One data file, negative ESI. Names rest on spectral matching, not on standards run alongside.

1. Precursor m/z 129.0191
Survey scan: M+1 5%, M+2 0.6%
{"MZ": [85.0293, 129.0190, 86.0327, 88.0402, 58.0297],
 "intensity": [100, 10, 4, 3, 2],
 "assignment": ["C4H5O2- (CO2 lost)", "precursor", "", "", ""]}
-> Ion C5H5O4-, likely [M-H]- of C5H6O4; structure open. Eluted at 80 s. CE 35.
Chance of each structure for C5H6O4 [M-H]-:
  Itaconic acid, C=C(CC(=O)O)C(=O)O (39%)
  O=C1CCC(C(=O)O)O1 (7%)
  3-hydroxy-4-oxopent-2-enoic acid, CC(=O)C(O)=CC(=O)O (7%)
  none of these (47%)

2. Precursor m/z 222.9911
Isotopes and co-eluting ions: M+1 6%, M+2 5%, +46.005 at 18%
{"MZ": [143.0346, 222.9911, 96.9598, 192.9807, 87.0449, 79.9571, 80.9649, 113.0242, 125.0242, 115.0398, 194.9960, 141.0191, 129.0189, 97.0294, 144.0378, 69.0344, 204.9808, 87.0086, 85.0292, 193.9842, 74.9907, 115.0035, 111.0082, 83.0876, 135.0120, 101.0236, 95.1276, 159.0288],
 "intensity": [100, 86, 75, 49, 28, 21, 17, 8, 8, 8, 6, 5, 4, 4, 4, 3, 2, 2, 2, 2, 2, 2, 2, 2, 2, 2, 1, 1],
 "assignment": ["C6H7O4- (SO3 lost)", "precursor", "HO4S-", "C5H5O6S- (CH2O lost)", "C4H7O2-", "", "HO3S-", "C5H5O3-", "C6H5O3- (H2O4S lost)", "C5H7O3-", "C5H7O6S- (CO lost)", "C6H5O4- (H2O3S lost)", "C5H5O4- (CH2O3S lost)", "C5H5O2-", "", "", "", "", "", "", "", "", "", "", "", "", "", ""]}
-> Ion C6H7O7S-, likely [M-H]- of C6H8O7S; structure open. Eluted at 80 s. CE 35.

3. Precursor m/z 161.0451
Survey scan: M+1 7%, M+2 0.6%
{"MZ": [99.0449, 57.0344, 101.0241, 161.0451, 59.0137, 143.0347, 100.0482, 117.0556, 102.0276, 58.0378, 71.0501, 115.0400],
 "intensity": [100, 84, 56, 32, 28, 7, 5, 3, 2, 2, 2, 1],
 "assignment": ["C5H7O2- (CH2O3 lost)", "C3H5O-", "C4H5O3- (C2H4O2 lost)", "precursor", "C2H3O2- acetate or sugar cross-ring ion", "", "", "C5H9O3- (CO2 lost)", "", "", "", ""]}
-> [M-H]-, C6H10O5, CC(O)(CC(=O)O)CC(=O)O, Meglutol [level 2]. Compound class: Lipids and lipid-like molecules > Fatty Acyls. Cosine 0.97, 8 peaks. Eluted at 80 s. CE 35.

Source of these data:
Instrument: Thermo Orbitrap Exploris 480
Run type: pooled QC
Sample: material: Urine; chromatography: Reversed phase; ACQUITY UPLC HSS C18 (100 x 2.1mm,1.8um)
Dataset: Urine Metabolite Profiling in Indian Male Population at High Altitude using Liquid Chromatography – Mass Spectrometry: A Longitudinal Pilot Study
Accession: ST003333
